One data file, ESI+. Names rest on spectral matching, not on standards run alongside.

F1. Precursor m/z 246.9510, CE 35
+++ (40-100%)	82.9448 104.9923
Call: No confident match or formula. Eluted at 7.0 min.

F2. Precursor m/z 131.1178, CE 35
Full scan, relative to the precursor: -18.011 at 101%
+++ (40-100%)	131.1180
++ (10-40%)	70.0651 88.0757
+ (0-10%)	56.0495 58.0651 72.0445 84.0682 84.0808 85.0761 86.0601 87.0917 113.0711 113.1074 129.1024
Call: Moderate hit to 1-Piperazineethanol, OCCN1CCNCC1; C6H14N2O as [M+H]+. The formula is firmer than the structure. Eluted at 7.1 min.
Annotated peaks: 56.0495 C3H6N+ loss of C3H9NO; 58.0651 C3H8N+ loss of C3H7NO; 70.0651 C4H8N+ loss of C2H7NO; 84.0808 C5H10N+ loss of CH5NO; 88.0757 C4H10NO+ loss of C2H5N; 113.1074 C6H13N2+ loss of H2O; 131.1180 C6H15N2O+ (precursor)

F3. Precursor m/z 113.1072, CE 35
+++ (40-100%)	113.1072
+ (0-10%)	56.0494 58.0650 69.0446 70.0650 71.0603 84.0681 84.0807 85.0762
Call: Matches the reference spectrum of 1,4-Diazabicyclo[2.2.2]octane. Formula C6H12N2, ion [M+H]+, structure C1CN2CCN1CC2. Compound class: Diazinanes. Eluted at 7.1 min.
Annotated peaks: 56.0494 C3H6N+ loss of C3H7N; 58.0650 C3H8N+ loss of C3H5N; 70.0650 C4H8N+ loss of C2H5N; 84.0807 C5H10N+ loss of CH3N; 113.1072 C6H13N2+ (precursor)

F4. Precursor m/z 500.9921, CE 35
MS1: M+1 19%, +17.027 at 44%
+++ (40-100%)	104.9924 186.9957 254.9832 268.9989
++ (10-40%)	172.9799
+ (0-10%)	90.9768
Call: Unknown. Eluted at 7.0 min.

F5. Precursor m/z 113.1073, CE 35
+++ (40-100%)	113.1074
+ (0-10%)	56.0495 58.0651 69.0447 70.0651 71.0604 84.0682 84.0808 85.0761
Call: [M+H]+ of 1,4-Diazabicyclo[2.2.2]octane (C6H12N2); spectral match. C1CN2CCN1CC2 Isomers are not excluded. Compound class: Organoheterocyclic compounds / Diazinanes. Eluted at 7.0 min.
Annotated peaks: 56.0495 C3H6N+ loss of C3H7N; 58.0651 C3H8N+ loss of C3H5N; 70.0651 C4H8N+ loss of C2H5N; 84.0808 C5H10N+ loss of CH3N; 113.1074 C6H13N2+ (precursor)

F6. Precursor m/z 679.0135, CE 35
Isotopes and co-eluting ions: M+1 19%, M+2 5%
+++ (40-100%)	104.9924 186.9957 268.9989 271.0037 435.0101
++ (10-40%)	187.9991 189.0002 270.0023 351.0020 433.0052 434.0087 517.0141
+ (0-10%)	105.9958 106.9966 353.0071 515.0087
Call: Unassigned. Eluted at 7.1 min.

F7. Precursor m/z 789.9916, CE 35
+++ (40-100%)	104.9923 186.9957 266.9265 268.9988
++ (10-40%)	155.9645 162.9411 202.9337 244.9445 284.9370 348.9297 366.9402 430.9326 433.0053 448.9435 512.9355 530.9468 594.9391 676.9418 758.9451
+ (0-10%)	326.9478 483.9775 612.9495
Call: No annotation. Eluted at 7.0 min.

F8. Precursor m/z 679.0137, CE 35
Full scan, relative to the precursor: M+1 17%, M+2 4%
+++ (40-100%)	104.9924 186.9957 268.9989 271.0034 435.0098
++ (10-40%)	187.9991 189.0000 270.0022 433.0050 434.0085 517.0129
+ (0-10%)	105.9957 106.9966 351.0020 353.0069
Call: Not annotated. Eluted at 7.0 min.

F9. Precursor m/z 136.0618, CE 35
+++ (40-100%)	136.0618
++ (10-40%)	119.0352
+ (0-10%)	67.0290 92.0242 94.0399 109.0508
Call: Neutral formula C5H5N5 ([M+H]+); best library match Adenine, SMILES n1cnc(N)c2nc[nH]c12. Class: Organoheterocyclic compounds > Imidazopyrimidines. Eluted at 7.0 min.
Annotated peaks: 67.0290 C3H3N2+ loss of C2H3N3; 92.0242 C4H2N3+ loss of CH4N2; 94.0399 C4H4N3+ loss of CH2N2; 109.0508 C4H5N4+ loss of HCN; 119.0352 C5H3N4+ loss of NH3; 136.0618 C5H6N5+ (precursor)

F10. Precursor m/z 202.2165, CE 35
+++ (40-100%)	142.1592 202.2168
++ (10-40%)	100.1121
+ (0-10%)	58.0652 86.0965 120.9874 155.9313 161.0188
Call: Likely formula C12H27NO ([M+H]+, ion C12H28NO+). Class: Organonitrogen compounds. Eluted at 7.0 min.
Annotated peaks: 58.0652 C3H8N+; 86.0965 C5H12N+; 100.1121 C6H14N+; 142.1592 C9H20N+ loss of C3H8O; 202.2168 C12H28NO+ (precursor)
Ranked candidates for C12H27NO [M+H]+: 4-(dibutylamino)butan-2-ol, CCCCN(CCCC)CCC(C)O (in silico) 0.11; none of these 0.89

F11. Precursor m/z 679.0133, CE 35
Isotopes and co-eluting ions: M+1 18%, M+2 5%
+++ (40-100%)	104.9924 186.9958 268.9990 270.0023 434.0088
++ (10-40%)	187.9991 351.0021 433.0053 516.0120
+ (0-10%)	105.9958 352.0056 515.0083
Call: Not annotated. Eluted at 7.0 min.

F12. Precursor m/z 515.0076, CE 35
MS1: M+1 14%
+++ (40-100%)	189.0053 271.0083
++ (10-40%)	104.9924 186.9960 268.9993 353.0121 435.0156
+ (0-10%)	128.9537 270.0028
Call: No confident match or formula. Eluted at 7.2 min.

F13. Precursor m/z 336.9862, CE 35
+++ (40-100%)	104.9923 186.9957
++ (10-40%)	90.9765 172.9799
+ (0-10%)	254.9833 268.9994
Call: No confident match or formula. Eluted at 7.0 min.

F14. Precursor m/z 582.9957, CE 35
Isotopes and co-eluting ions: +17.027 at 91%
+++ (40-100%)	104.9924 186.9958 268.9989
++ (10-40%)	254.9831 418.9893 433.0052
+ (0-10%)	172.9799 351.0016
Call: Unknown. Eluted at 7.0 min.

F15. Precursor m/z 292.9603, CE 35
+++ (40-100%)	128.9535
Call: Unassigned. Eluted at 7.1 min.

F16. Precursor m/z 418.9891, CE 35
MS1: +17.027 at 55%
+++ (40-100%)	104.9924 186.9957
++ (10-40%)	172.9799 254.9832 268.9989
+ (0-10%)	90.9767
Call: No confident match or formula. Eluted at 7.0 min.

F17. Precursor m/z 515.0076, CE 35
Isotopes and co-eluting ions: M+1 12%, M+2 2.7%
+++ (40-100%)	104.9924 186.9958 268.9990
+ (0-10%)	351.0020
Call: Unassigned. Eluted at 7.1 min.

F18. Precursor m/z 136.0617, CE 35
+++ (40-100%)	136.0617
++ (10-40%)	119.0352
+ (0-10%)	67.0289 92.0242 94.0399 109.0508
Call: Neutral formula C5H5N5 ([M+H]+); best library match Adenine, SMILES Nc1ncnc2[nH]cnc12. Isomers are not excluded. Class: Organoheterocyclic compounds / Imidazopyrimidines. Eluted at 7.1 min.
Annotated peaks: 67.0289 C3H3N2+ loss of C2H3N3; 92.0242 C4H2N3+ loss of CH4N2; 94.0399 C4H4N3+ loss of CH2N2; 109.0508 C4H5N4+ loss of HCN; 119.0352 C5H3N4+ loss of NH3; 136.0617 C5H6N5+ (precursor)

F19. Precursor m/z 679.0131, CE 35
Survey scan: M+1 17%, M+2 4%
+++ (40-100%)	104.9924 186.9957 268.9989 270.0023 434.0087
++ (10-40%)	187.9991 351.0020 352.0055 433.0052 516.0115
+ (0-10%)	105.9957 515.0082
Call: No annotation. Eluted at 7.1 min.

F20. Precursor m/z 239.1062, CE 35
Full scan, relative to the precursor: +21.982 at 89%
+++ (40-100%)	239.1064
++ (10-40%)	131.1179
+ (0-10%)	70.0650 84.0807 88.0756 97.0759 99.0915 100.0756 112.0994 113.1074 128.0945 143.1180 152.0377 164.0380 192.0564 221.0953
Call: Neutral formula C8H18N2O4S ([M+H]+); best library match 4-(2-Hydroxyethyl)-1-piperazineethanesulfonic acid, SMILES O=S(=O)(O)CCN1CCN(CCO)CC1. Belongs to Diazinanes. Eluted at 7.1 min.
Annotated peaks: 70.0650 C4H8N+; 84.0807 C5H10N+; 88.0756 C4H10NO+; 97.0759 C5H9N2+; 99.0915 C5H11N2+; 100.0756 C5H10NO+; 131.1179 C6H15N2O+; 143.1180 C7H15N2O+ loss of CH4O3S; 152.0377 C4H10NO3S+ loss of C4H9NO; 164.0380 C5H10NO3S+ loss of C3H9NO; 221.0953 C8H17N2O3S+ loss of H2O; 239.1064 C8H19N2O4S+ (precursor)

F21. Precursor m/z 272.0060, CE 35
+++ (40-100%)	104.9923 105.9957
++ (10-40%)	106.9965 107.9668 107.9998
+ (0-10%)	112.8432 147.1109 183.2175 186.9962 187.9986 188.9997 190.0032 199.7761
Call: No annotation. Eluted at 7.0 min.

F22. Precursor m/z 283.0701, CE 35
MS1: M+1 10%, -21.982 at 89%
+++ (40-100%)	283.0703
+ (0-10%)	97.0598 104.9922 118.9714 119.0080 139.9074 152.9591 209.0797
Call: No annotation. Eluted at 7.1 min.

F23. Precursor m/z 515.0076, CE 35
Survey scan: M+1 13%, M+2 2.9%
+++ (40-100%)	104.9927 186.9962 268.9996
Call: No annotation. Eluted at 6.9 min.

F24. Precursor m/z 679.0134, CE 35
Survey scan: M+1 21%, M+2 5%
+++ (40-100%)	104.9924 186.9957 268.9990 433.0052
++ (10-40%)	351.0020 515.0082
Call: Unknown. Eluted at 7.1 min.

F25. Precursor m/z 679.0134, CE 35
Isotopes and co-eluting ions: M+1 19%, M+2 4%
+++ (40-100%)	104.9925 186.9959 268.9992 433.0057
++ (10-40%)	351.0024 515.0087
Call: No confident match or formula. Eluted at 7.0 min.

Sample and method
Organism: Homo sapiens
MS platform: Thermo Orbitrap Fusion Lumos Tribrid
Clinical group: leukemia
Method: HILIC positive mode
Material: pre-infusion CD19 CAR-T cells
This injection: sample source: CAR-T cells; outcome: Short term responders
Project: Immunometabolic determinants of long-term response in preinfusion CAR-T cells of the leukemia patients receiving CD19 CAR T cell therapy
